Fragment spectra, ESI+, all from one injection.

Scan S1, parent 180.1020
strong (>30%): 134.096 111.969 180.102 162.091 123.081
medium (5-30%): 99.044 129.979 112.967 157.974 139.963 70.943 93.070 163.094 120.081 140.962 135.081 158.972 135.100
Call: Likely formula C10H13NO2 ([M+H]+, ion C10H14NO2+). Retention 3.3 min.
Annotated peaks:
93.070 C7H9+ (C3H5NO2 lost)
99.044 C5H7O2+ (C5H7N lost)
120.081 C8H10N+ (C2H4O2 lost)
123.081 C8H11O+ (C2H3NO lost)
134.096 C9H12N+ (CH2O2 lost)
135.081 C9H11O+ (CH3NO lost)
162.091 C10H12NO+ (H2O lost)
180.102 C10H14NO2+ (precursor)

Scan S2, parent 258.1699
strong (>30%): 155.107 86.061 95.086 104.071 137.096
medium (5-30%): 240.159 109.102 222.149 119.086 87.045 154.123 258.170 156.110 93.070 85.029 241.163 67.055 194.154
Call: Likely formula C13H23NO4 ([M+H]+, ion C13H24NO4+). Retention 3.3 min.
Annotated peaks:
67.055 C5H7+ (C8H17NO4 lost)
85.029 C4H5O2+ (C9H19NO2 lost)
86.061 C4H8NO+ (C9H16O3 lost)
87.045 C4H7O2+ (C9H17NO2 lost)
93.070 C7H9+ (C6H15NO4 lost)
95.086 C7H11+ (C6H13NO4 lost)
104.071 C4H10NO2+ (C9H14O2 lost)
109.102 C8H13+ (C5H11NO4 lost)
119.086 C9H11+ (C4H13NO4 lost)
137.096 C9H13O+ (C4H11NO3 lost)
154.123 C9H16NO+ (C4H8O3 lost)
155.107 C9H15O2+ (C4H9NO2 lost)
194.154 C12H20NO+ (CH2O2 + H2O lost)
222.149 C13H20NO2+ (2 H2O lost)
240.159 C13H22NO3+ (H2O lost)
258.170 C13H24NO4+ (precursor)

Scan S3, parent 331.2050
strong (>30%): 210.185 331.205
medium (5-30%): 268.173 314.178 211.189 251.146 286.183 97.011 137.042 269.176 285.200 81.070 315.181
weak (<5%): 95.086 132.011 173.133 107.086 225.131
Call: Composition C16H31N2O3S+; not identified further. Retention 3.3 min.
Annotated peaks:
81.070 C6H9+
95.086 C7H11+
97.011 C5H5S+
132.011 C4H6NO2S+ (C12H25NO lost)
137.042 C8H9S+ (C8H22N2O3 lost)
210.185 C13H24NO+ (C3H7NO2S lost)
251.146 C15H23OS+ (CH8N2O2 lost)
268.173 C15H26NOS+ (CH5NO2 lost)
285.200 C15H29N2OS+ (CH2O2 lost)
286.183 C15H28NO2S+ (CH3NO lost)
314.178 C16H28NO3S+ (NH3 lost)
331.205 C16H31N2O3S+ (precursor)

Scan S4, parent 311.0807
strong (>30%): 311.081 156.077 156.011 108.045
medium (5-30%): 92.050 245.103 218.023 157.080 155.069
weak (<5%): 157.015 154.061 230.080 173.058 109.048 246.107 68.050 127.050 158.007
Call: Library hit: Sulfadimethoxine; C12H14N4O4S; [M+H]+; c1cc(N)ccc1S(=O)(=O)Nc1cc(OC)nc(OC)n1. The spectrum does not separate it from Sulfadoxine (COc1ncnc(NS(=O)(=O)c2ccc(N)cc2)c1OC). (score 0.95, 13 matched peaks). Retention 3.4 min.
Annotated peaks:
92.050 C6H6N+
108.045 C6H6NO+
127.050 C5H7N2O2+ (C7H8N2O2S lost)
154.061 C6H8N3O2+ (C6H7NO2S lost)
156.011 C6H6NO2S+ (C6H9N3O2 lost)
156.077 C6H10N3O2+ (C6H5NO2S lost)
218.023 C6H8N3O4S+ (C6H7N lost)
245.103 C12H13N4O2+ (H2O2S lost)
311.081 C12H15N4O4S+ (precursor)

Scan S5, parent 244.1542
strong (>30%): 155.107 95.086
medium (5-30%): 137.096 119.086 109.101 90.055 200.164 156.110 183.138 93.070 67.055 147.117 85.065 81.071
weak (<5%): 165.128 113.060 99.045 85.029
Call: Composition C12H22NO4+; not identified further. Retention 3.4 min.
Annotated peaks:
67.055 C5H7+ (C7H15NO4 lost)
81.071 C6H9+ (C6H13NO4 lost)
85.029 C4H5O2+ (C8H17NO2 lost)
85.065 C5H9O+ (C7H13NO3 lost)
90.055 C3H8NO2+ (C9H14O2 lost)
93.070 C7H9+ (C5H13NO4 lost)
95.086 C7H11+ (C5H11NO4 lost)
99.045 C5H7O2+ (C7H15NO2 lost)
109.101 C8H13+ (C4H9NO4 lost)
113.060 C6H9O2+ (C6H13NO2 lost)
119.086 C9H11+ (C3H11NO4 lost)
137.096 C9H13O+ (C3H9NO3 lost)
147.117 C11H15+ (CH7NO4 lost)
155.107 C9H15O2+ (C3H7NO2 lost)
165.128 C11H17O+ (CH5NO3 lost)
183.138 C11H19O2+ (CH3NO2 lost)
200.164 C11H22NO2+ (CO2 lost)

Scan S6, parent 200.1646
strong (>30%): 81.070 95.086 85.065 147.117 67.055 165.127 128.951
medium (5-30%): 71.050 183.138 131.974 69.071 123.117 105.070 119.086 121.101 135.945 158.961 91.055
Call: Composition C11H22NO2+; not identified further. Retention 3.4 min.
Annotated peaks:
67.055 C5H7+ (C6H15NO2 lost)
69.071 C5H9+ (C6H13NO2 lost)
71.050 C4H7O+ (C7H15NO lost)
81.070 C6H9+ (C5H13NO2 lost)
85.065 C5H9O+ (C6H13NO lost)
91.055 C7H7+ (C4H15NO2 lost)
95.086 C7H11+ (C4H11NO2 lost)
105.070 C8H9+ (C3H13NO2 lost)
119.086 C9H11+ (C2H11NO2 lost)
121.101 C9H13+ (C2H9NO2 lost)
123.117 C9H15+ (C2H7NO2 lost)
147.117 C11H15+ (2 H2O + NH3 lost)
165.127 C11H17O+ (H2O + NH3 lost)
183.138 C11H19O2+ (NH3 lost)

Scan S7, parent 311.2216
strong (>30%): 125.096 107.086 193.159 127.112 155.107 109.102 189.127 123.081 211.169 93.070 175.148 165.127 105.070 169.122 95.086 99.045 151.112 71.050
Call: Composition C18H31O4+; not identified further. Retention 3.5 min.
Annotated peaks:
71.050 C4H7O+
93.070 C7H9+
95.086 C7H11+
99.045 C5H7O2+
105.070 C8H9+
107.086 C8H11+
109.102 C8H13+
123.081 C8H11O+ (C10H20O3 lost)
125.096 C8H13O+ (C10H18O3 lost)
127.112 C8H15O+ (C10H16O3 lost)
151.112 C10H15O+ (C8H16O3 lost)
155.107 C9H15O2+ (C9H16O2 lost)
165.127 C11H17O+ (C7H14O3 lost)
169.122 C10H17O2+ (C8H14O2 lost)
175.148 C13H19+ (C5H12O4 lost)
193.159 C13H21O+ (C5H10O3 lost)
211.169 C13H23O2+ (C5H8O2 lost)

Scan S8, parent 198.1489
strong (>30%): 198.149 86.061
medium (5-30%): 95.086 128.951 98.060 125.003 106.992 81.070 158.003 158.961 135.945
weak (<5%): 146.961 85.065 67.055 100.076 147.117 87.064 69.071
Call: Composition C11H20NO2+; not identified further. Retention 3.5 min.
Annotated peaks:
67.055 C5H7+ (C6H13NO2 lost)
69.071 C5H9+ (C6H11NO2 lost)
81.070 C6H9+ (C5H11NO2 lost)
85.065 C5H9O+ (C6H11NO lost)
86.061 C4H8NO+ (C7H12O lost)
95.086 C7H11+ (C4H9NO2 lost)
98.060 C5H8NO+ (C6H12O lost)
100.076 C5H10NO+ (C6H10O lost)
198.149 C11H20NO2+ (precursor)

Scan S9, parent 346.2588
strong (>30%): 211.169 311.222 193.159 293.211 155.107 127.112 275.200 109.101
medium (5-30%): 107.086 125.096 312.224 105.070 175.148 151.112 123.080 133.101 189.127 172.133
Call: Likely formula C18H32O5 ([M+NH4]+, ion C18H36NO5+). Retention 3.6 min.
Annotated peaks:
105.070 C8H9+
107.086 C8H11+
109.101 C8H13+
123.080 C8H11O+
125.096 C8H13O+
127.112 C8H15O+
133.101 C10H13+
151.112 C10H15O+ (C8H21NO4 lost)
155.107 C9H15O2+ (C9H21NO3 lost)
172.133 C9H18NO2+ (C9H18O3 lost)
175.148 C13H19+ (C5H17NO5 lost)
189.127 C13H17O+ (C5H19NO4 lost)
211.169 C13H23O2+ (C5H13NO3 lost)
275.200 C18H27O2+ (H9NO3 lost)
293.211 C18H29O3+ (2 H2O + NH3 lost)
311.222 C18H31O4+ (H2O + NH3 lost)

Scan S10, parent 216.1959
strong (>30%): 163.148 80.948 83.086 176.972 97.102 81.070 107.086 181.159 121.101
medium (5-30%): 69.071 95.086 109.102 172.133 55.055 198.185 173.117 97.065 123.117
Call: Composition C12H26NO2+; not identified further. Retention 3.6 min.
Annotated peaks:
55.055 C4H7+ (C8H19NO2 lost)
69.071 C5H9+ (C7H17NO2 lost)
81.070 C6H9+ (C6H17NO2 lost)
83.086 C6H11+ (C6H15NO2 lost)
95.086 C7H11+ (C5H15NO2 lost)
97.065 C6H9O+ (C6H17NO lost)
97.102 C7H13+ (C5H13NO2 lost)
107.086 C8H11+ (C4H15NO2 lost)
109.102 C8H13+ (C4H13NO2 lost)
121.101 C9H13+ (C3H13NO2 lost)
123.117 C9H15+ (C3H11NO2 lost)
163.148 C12H19+ (2 H2O + NH3 lost)
172.133 C9H18NO2+ (C3H8 lost)
181.159 C12H21O+ (H2O + NH3 lost)
198.185 C12H24NO+ (H2O lost)

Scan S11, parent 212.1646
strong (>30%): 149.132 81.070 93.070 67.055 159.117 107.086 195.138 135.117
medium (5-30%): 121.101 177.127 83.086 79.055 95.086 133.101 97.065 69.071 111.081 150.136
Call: Composition C12H22NO2+; not identified further. Retention 3.6 min.
Annotated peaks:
67.055 C5H7+ (C7H15NO2 lost)
69.071 C5H9+ (C7H13NO2 lost)
79.055 C6H7+ (C6H15NO2 lost)
81.070 C6H9+ (C6H13NO2 lost)
83.086 C6H11+ (C6H11NO2 lost)
93.070 C7H9+ (C5H13NO2 lost)
95.086 C7H11+ (C5H11NO2 lost)
97.065 C6H9O+ (C6H13NO lost)
107.086 C8H11+ (C4H11NO2 lost)
111.081 C7H11O+ (C5H11NO lost)
121.101 C9H13+ (C3H9NO2 lost)
133.101 C10H13+ (C2H9NO2 lost)
135.117 C10H15+ (C2H7NO2 lost)
149.132 C11H17+ (CH5NO2 lost)
159.117 C12H15+ (2 H2O + NH3 lost)
177.127 C12H17O+ (H2O + NH3 lost)
195.138 C12H19O2+ (NH3 lost)

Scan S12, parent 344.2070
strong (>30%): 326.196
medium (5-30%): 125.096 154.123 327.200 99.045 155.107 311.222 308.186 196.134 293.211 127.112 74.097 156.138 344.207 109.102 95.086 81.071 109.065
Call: Tentative composition C17H30NO6+. Retention 3.6 min.
Annotated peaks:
74.097 C4H12N+
81.071 C6H9+
95.086 C7H11+
99.045 C5H7O2+
109.065 C7H9O+
109.102 C8H13+
125.096 C8H13O+
127.112 C8H15O+
154.123 C9H16NO+ (C8H14O5 lost)
155.107 C9H15O2+ (C8H15NO4 lost)
156.138 C9H18NO+ (C8H12O5 lost)
196.134 C11H18NO2+ (C6H12O4 lost)
308.186 C17H26NO4+ (2 H2O lost)
326.196 C17H28NO5+ (H2O lost)
344.207 C17H30NO6+ (precursor)

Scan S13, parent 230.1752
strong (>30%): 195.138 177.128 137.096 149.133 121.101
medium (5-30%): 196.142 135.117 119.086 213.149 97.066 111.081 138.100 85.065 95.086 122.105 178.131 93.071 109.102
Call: Likely formula C12H20O3 ([M+NH4]+, ion C12H24NO3+). Retention 3.6 min.
Annotated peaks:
85.065 C5H9O+ (C7H15NO2 lost)
93.071 C7H9+ (C5H15NO3 lost)
95.086 C7H11+ (C5H13NO3 lost)
97.066 C6H9O+ (C6H15NO2 lost)
109.102 C8H13+ (C4H11NO3 lost)
111.081 C7H11O+ (C5H13NO2 lost)
119.086 C9H11+ (C3H13NO3 lost)
121.101 C9H13+ (C3H11NO3 lost)
135.117 C10H15+ (C2H9NO3 lost)
137.096 C9H13O+ (C3H11NO2 lost)
149.133 C11H17+ (CH7NO3 lost)
177.128 C12H17O+ (2 H2O + NH3 lost)
195.138 C12H19O2+ (H2O + NH3 lost)
213.149 C12H21O3+ (NH3 lost)

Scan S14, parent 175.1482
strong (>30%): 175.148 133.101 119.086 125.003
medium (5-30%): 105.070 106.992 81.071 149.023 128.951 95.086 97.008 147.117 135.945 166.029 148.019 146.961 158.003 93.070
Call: Composition C13H19+; not identified further. Retention 3.7 min.
Annotated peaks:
81.071 C6H9+ (C7H10 lost)
93.070 C7H9+ (C6H10 lost)
95.086 C7H11+ (C6H8 lost)
105.070 C8H9+ (C5H10 lost)
119.086 C9H11+ (C4H8 lost)
133.101 C10H13+ (C3H6 lost)
147.117 C11H15+ (C2H4 lost)
175.148 C13H19+ (precursor)

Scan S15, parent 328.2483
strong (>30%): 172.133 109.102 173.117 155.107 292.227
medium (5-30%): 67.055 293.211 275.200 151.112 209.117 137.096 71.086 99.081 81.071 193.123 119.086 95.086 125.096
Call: Composition C18H34NO4+; not identified further. Retention 3.7 min.
Annotated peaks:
67.055 C5H7+
71.086 C5H11+
81.071 C6H9+
95.086 C7H11+
99.081 C6H11O+
109.102 C8H13+
119.086 C9H11+
125.096 C8H13O+
137.096 C9H13O+ (C9H21NO3 lost)
151.112 C10H15O+ (C8H19NO3 lost)
155.107 C9H15O2+ (C9H19NO2 lost)
172.133 C9H18NO2+ (C9H16O2 lost)
173.117 C9H17O3+ (C9H17NO lost)
275.200 C18H27O2+ (2 H2O + NH3 lost)
292.227 C18H30NO2+ (2 H2O lost)
293.211 C18H29O3+ (H2O + NH3 lost)

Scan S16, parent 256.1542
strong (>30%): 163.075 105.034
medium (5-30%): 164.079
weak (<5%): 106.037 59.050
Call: Likely formula C13H18O4 ([M+NH4]+, ion C13H22NO4+). Class: Benzene and substituted derivatives. Retention 3.8 min.
Possible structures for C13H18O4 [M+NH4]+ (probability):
1-(1-hydroxypropan-2-yloxy)propan-2-yl benzoate, CC(CO)OCC(C)OC(=O)c1ccccc1: 0.13
1-(2-hydroxypropoxy)propan-2-yl benzoate, CC(O)COCC(C)OC(=O)c1ccccc1: 0.10
2-(2-hydroxypropoxy)propyl benzoate, CC(O)COC(C)COC(=O)c1ccccc1: 0.08
2-(1-hydroxypropan-2-yloxy)propyl benzoate, CC(CO)OC(C)COC(=O)c1ccccc1: 0.05
other: 0.64
Annotated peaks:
105.034 C7H5O+ (C6H17NO3 lost)
163.075 C10H11O2+ (C3H11NO2 lost)

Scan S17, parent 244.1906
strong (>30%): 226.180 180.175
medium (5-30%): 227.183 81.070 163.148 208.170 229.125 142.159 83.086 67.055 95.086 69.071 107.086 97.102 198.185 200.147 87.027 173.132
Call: Likely formula C13H25NO3 ([M+H]+, ion C13H26NO3+). Retention 3.8 min.
Possible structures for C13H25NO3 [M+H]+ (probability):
13-amino-13-oxotridecanoic acid, NC(=O)CCCCCCCCCCCC(=O)O (in silico): 0.21
other: 0.79
Annotated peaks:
67.055 C5H7+ (C8H19NO3 lost)
69.071 C5H9+ (C8H17NO3 lost)
81.070 C6H9+ (C7H17NO3 lost)
83.086 C6H11+ (C7H15NO3 lost)
95.086 C7H11+ (C6H15NO3 lost)
97.102 C7H13+ (C6H13NO3 lost)
107.086 C8H11+ (C5H15NO3 lost)
142.159 C9H20N+ (C4H6O3 lost)
163.148 C12H19+ (CH7NO3 lost)
173.132 C13H17+ (H9NO3 lost)
180.175 C12H22N+ (CH2O2 + H2O lost)
198.185 C12H24NO+ (CH2O2 lost)
208.170 C13H22NO+ (2 H2O lost)
226.180 C13H24NO2+ (H2O lost)

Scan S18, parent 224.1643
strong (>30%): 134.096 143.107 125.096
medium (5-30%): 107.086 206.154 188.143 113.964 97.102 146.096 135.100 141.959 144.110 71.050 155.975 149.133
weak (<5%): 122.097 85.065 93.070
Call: Composition C13H22NO2+; not identified further. Retention 3.8 min.
Annotated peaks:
71.050 C4H7O+ (C9H15NO lost)
85.065 C5H9O+ (C8H13NO lost)
93.070 C7H9+ (C6H13NO2 lost)
97.102 C7H13+ (C6H9NO2 lost)
107.086 C8H11+ (C5H11NO2 lost)
122.097 C8H12N+ (C5H10O2 lost)
125.096 C8H13O+ (C5H9NO lost)
134.096 C9H12N+ (C4H10O2 lost)
143.107 C8H15O2+ (C5H7N lost)
146.096 C10H12N+ (C3H10O2 lost)
149.133 C11H17+ (C2H5NO2 lost)
188.143 C13H18N+ (2 H2O lost)
206.154 C13H20NO+ (H2O lost)

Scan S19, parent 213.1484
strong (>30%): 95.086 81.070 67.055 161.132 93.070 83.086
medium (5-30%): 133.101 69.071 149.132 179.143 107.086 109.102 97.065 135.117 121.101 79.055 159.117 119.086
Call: Composition C12H21O3+; not identified further. Retention 3.8 min.
Possible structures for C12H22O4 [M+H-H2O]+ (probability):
Dodecanedioic acid, O=C(O)CCCCCCCCCCC(=O)O: 0.13
other: 0.87
Annotated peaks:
67.055 C5H7+ (C7H14O3 lost)
69.071 C5H9+ (C7H12O3 lost)
79.055 C6H7+ (C6H14O3 lost)
81.070 C6H9+ (C6H12O3 lost)
83.086 C6H11+ (C6H10O3 lost)
93.070 C7H9+ (C5H12O3 lost)
95.086 C7H11+ (C5H10O3 lost)
97.065 C6H9O+ (C6H12O2 lost)
107.086 C8H11+ (C4H10O3 lost)
109.102 C8H13+ (C4H8O3 lost)
119.086 C9H11+ (C3H10O3 lost)
121.101 C9H13+ (C3H8O3 lost)
133.101 C10H13+ (C2H8O3 lost)
135.117 C10H15+ (C2H6O3 lost)
149.132 C11H17+ (CH2O2 + H2O lost)
159.117 C12H15+ (3 H2O lost)

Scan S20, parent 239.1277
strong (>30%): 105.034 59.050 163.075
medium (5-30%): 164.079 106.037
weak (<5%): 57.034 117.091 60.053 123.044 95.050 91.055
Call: Likely formula C13H18O4 ([M+H]+, ion C13H19O4+). Class: Benzene and substituted derivatives. Retention 3.9 min.
Possible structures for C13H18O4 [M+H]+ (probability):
1-(1-hydroxypropan-2-yloxy)propan-2-yl benzoate, CC(CO)OCC(C)OC(=O)c1ccccc1: 0.05
3-(3-hydroxypropoxy)propyl benzoate, O=C(OCCCOCCCO)c1ccccc1: 0.04
1-(2-hydroxypropoxy)propan-2-yl benzoate, CC(O)COCC(C)OC(=O)c1ccccc1: 0.03
other: 0.88
Annotated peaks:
57.034 C3H5O+ (C10H14O3 lost)
59.050 C3H7O+ (C10H12O3 lost)
105.034 C7H5O+ (C6H14O3 lost)
163.075 C10H11O2+ (C3H8O2 lost)

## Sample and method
Organism listed for the study: Homo sapiens
Mass spectrometer: Q Exactive
Study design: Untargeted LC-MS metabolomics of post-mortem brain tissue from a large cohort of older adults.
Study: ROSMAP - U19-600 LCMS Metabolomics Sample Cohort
Tags: brain
